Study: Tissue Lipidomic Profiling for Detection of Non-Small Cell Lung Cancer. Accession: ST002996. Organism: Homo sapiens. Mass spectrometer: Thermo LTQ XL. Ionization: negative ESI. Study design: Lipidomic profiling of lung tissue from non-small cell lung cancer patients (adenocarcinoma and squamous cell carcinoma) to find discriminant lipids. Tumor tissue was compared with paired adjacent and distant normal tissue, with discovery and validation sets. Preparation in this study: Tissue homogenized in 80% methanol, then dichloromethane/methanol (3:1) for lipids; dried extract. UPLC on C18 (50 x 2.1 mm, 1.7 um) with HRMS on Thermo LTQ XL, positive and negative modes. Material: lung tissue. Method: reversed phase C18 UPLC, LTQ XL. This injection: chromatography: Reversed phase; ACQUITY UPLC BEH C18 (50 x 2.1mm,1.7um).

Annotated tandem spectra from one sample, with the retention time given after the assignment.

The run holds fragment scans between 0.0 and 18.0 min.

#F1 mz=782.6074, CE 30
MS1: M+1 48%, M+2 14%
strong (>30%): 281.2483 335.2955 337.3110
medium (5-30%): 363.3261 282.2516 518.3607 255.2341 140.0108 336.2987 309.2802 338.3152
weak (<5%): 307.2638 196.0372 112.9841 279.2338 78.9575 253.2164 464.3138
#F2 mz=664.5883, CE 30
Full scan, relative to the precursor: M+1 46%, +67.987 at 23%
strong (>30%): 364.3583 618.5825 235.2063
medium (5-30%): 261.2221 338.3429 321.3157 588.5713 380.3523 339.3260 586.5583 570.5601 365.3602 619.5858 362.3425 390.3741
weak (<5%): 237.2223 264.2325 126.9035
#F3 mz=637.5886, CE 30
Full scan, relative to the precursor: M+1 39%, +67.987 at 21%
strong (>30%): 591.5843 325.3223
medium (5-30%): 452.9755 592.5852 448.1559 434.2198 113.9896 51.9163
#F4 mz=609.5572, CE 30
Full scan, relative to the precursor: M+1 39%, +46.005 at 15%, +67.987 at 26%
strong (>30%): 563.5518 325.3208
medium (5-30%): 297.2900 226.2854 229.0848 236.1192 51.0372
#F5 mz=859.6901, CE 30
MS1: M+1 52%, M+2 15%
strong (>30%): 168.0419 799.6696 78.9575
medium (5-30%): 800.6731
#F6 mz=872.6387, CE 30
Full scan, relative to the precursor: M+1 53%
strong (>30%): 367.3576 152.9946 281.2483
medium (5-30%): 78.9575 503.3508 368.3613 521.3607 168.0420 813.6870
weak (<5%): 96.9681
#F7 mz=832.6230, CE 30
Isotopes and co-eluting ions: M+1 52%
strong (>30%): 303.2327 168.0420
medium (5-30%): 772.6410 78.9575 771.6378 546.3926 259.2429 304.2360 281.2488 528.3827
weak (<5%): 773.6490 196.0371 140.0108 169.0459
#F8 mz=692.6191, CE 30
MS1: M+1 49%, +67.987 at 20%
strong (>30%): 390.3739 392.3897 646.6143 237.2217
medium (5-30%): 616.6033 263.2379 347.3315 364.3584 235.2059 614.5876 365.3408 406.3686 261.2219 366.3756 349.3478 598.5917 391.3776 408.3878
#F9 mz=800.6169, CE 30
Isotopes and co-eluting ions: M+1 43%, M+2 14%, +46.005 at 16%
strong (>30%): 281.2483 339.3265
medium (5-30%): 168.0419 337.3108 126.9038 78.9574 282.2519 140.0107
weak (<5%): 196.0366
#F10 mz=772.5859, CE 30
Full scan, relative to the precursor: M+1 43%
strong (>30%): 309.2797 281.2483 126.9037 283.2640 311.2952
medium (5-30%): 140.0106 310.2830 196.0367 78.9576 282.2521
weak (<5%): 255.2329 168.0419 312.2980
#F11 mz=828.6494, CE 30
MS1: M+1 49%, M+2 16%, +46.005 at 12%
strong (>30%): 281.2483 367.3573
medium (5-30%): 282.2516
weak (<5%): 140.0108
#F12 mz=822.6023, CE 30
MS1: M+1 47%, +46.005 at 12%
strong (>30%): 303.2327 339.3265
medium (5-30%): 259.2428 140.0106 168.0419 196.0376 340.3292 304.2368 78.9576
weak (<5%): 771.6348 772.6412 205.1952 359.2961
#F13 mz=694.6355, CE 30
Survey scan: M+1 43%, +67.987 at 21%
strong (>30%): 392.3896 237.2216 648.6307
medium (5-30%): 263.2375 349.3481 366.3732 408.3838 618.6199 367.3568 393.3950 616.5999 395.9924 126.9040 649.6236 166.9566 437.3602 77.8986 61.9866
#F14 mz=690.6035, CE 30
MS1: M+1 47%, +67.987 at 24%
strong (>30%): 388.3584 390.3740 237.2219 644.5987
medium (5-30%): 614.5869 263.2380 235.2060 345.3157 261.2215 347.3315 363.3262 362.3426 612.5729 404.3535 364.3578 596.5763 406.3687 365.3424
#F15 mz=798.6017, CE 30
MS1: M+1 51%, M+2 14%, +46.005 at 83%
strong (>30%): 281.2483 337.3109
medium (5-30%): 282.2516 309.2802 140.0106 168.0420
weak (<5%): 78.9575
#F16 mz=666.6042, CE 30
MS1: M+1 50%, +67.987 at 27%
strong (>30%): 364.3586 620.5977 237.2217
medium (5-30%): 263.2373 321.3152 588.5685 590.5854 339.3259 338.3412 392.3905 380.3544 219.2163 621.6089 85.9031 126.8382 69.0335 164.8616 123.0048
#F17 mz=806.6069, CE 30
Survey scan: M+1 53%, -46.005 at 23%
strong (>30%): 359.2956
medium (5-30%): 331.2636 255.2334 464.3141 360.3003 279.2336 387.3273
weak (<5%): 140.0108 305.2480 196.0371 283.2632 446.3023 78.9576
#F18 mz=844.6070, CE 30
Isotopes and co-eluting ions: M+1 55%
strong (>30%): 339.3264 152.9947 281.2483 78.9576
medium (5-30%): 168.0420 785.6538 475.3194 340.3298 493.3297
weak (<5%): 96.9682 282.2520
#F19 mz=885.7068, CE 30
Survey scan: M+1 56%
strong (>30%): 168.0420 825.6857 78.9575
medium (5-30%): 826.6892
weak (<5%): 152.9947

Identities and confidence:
F1 (782.6074): Ion C45H85NO7P-, likely [M-H]- of C45H86NO7P; structure open. Retention time: 14.45 min.
Peak formulas, by exact mass: 140.0108 C2H7NO4P-; 196.0372 C5H11NO5P-; 281.2483 C18H33O2-; 307.2638 C20H35O2-; 309.2802 C20H37O2-; 335.2955 C22H39O2-; 337.3110 C22H41O2-; 363.3261 C24H43O2-; 518.3607 C27H53NO6P-
F2 (664.5883): Formula only (level 4): ion C41H78NO5-; adduct uncertain. Retention time: 14.00 min.
Peak formulas, by exact mass: 235.2063 C16H27O-; 237.2223 C16H29O-; 261.2221 C18H29O-; 264.2325 C17H30NO-; 321.3157 C22H41O-; 338.3429 C22H44NO-; 339.3260 C22H43O2-; 362.3425 C24H44NO-; 364.3583 C24H46NO-; 380.3523 C24H46NO2-; 390.3741 C26H48NO-; 570.5601 C39H72NO-; 586.5583 C39H72NO2-; 588.5713 C39H74NO2-; 618.5825 C40H76NO3-
F3 (637.5886): The ion is C39H77N2O4-. Retention time: 14.14 min.
Peak formulas, by exact mass: 325.3223 C20H41N2O-; 591.5843 C38H75N2O2-
F4 (609.5572): The ion is C37H73N2O4-. Retention time: 14.11 min.
Peak formulas, by exact mass: 297.2900 C18H37N2O-; 325.3208 C20H41N2O-; 563.5518 C36H71N2O2-
F5 (859.6901): [M+HCOO]- of SM 42:1;O2, C47H95N2O6P (rule-based lipid annotation). Retention time: 14.64 min.
Peak formulas, by exact mass: 168.0419 C4H11NO4P-; 799.6696 C46H92N2O6P-
F6 (872.6387): Ion C48H91NO10P-, likely [M-H]- of C48H92NO10P; structure open. Likely class: Glycerophospholipids. Retention time: 14.89 min.
Peak formulas, by exact mass: 168.0420 C4H11NO4P-; 281.2483 C18H33O2-; 367.3576 C24H47O2-; 503.3508 C27H52O6P-; 521.3607 C27H54O7P-
F7 (832.6230): Ion C49H87NO7P-, likely [M-H]- of C49H88NO7P; structure open. Retention time: 14.42 min.
Peak formulas, by exact mass: 140.0108 C2H7NO4P-; 168.0420 C4H11NO4P-; 196.0371 C5H11NO5P-; 259.2429 C19H31-; 281.2488 C18H33O2-; 303.2327 C20H31O2-; 528.3827 C29H55NO5P-; 546.3926 C29H57NO6P-
F8 (692.6191): The ion is C43H82NO5-. Likely class: Sphingolipids. Retention time: 14.66 min.
Peak formulas, by exact mass: 235.2059 C16H27O-; 237.2217 C16H29O-; 261.2219 C18H29O-; 263.2379 C18H31O-; 347.3315 C24H43O-; 349.3478 C24H45O-; 364.3584 C24H46NO-; 365.3408 C24H45O2-; 390.3739 C26H48NO-; 392.3897 C26H50NO-; 406.3686 C26H48NO2-; 598.5917 C41H76NO-; 614.5876 C41H76NO2-; 616.6033 C41H78NO2-; 646.6143 C42H80NO3-
F9 (800.6169): PE 18:1_22:0, C45H88NO8P, [M-H]-; phosphatidylethanolamine by its class-specific fragments. Retention time: 14.67 min.
Peak formulas, by exact mass: 140.0107 C2H7NO4P-; 168.0419 C8H8O4-•; 281.2483 C18H33O2-; 337.3108 C22H41O2-; 339.3265 C22H43O2-
F10 (772.5859): [M-H]- of PE 38:1, C43H84NO8P (rule-based lipid annotation). Retention time: 14.09 min.
Peak formulas, by exact mass: 255.2329 C16H31O2-; 281.2483 C18H33O2-; 283.2640 C18H35O2-; 309.2797 C20H37O2-; 311.2952 C20H39O2-
F11 (828.6494): Head-group and chain ions give phosphatidylethanolamine: PE 18:1_24:0, C47H92NO8P, [M-H]-. Retention time: 15.14 min.
Peak formulas, by exact mass: 281.2483 C18H33O2-; 367.3573 C24H47O2-
F12 (822.6023): phosphatidylethanolamine; PE 20:4_22:0; C47H86NO8P; [M-H]-. Retention time: 14.17 min.
Peak formulas, by exact mass: 196.0376 C5H11NO5P-; 259.2428 C19H31-; 303.2327 C20H31O2-; 339.3265 C22H43O2-
F13 (694.6355): The ion is C43H84NO5-. Likely class: Sphingolipids. Retention time: 15.25 min.
Peak formulas, by exact mass: 237.2216 C16H29O-; 263.2375 C18H31O-; 349.3481 C24H45O-; 366.3732 C24H48NO-; 367.3568 C24H47O2-; 392.3896 C26H50NO-; 408.3838 C26H50NO2-; 618.6199 C41H80NO2-; 648.6307 C42H82NO3-
F14 (690.6035): The ion is C43H80NO5-. Retention time: 14.06 min.
Peak formulas, by exact mass: 235.2060 C16H27O-; 237.2219 C16H29O-; 261.2215 C18H29O-; 263.2380 C18H31O-; 345.3157 C24H41O-; 347.3315 C24H43O-; 362.3426 C24H44NO-; 363.3262 C24H43O2-; 364.3578 C24H46NO-; 365.3424 C24H45O2-; 388.3584 C26H46NO-; 390.3740 C26H48NO-; 404.3535 C26H46NO2-; 406.3687 C26H48NO2-; 596.5763 C41H74NO-; 612.5729 C41H74NO2-; 614.5869 C41H76NO2-; 644.5987 C42H78NO3-
F15 (798.6017): Lipid: PE 18:1_22:1 (C45H86NO8P, [M-H]-). Retention time: 14.11 min.
Peak formulas, by exact mass: 168.0420 C4H11NO4P-; 281.2483 C18H33O2-; 309.2802 C20H37O2-; 337.3109 C22H41O2-
F16 (666.6042): The ion is C41H80NO5-. Retention time: 14.75 min.
Peak formulas, by exact mass: 237.2217 C16H29O-; 263.2373 C18H31O-; 321.3152 C22H41O-; 338.3412 C22H44NO-; 339.3259 C22H43O2-; 364.3586 C24H46NO-; 380.3544 C24H46NO2-; 392.3905 C26H50NO-; 590.5854 C39H76NO2-; 620.5977 C40H78NO3-
F17 (806.6069): The ion is C47H85NO7P-. Retention time: 14.17 min.
Peak formulas, by exact mass: 140.0108 C2H7NO4P-; 196.0371 C5H11NO5P-; 255.2334 C16H31O2-; 279.2336 C18H31O2-; 305.2480 C20H33O2-; 331.2636 C22H35O2-; 359.2956 C24H39O2-; 387.3273 C26H43O2-; 464.3141 C23H47NO6P-
F18 (844.6070): Ion C46H87NO10P-, likely [M-H]- of C46H88NO10P; structure open. Retention time: 14.36 min.
Peak formulas, by exact mass: 152.9947 C3H6O5P-; 168.0420 C4H11NO4P-; 281.2483 C18H33O2-; 339.3264 C22H43O2-; 475.3194 C25H48O6P-; 493.3297 C25H50O7P-
F19 (885.7068): Fragments are those of a sphingomyelin. Mass fits SM 44:2;O2, C49H97N2O6P, as [M+HCOO]-. Retention time: 14.47 min.
Peak formulas, by exact mass: 168.0420 C4H11NO4P-; 825.6857 C48H94N2O6P-
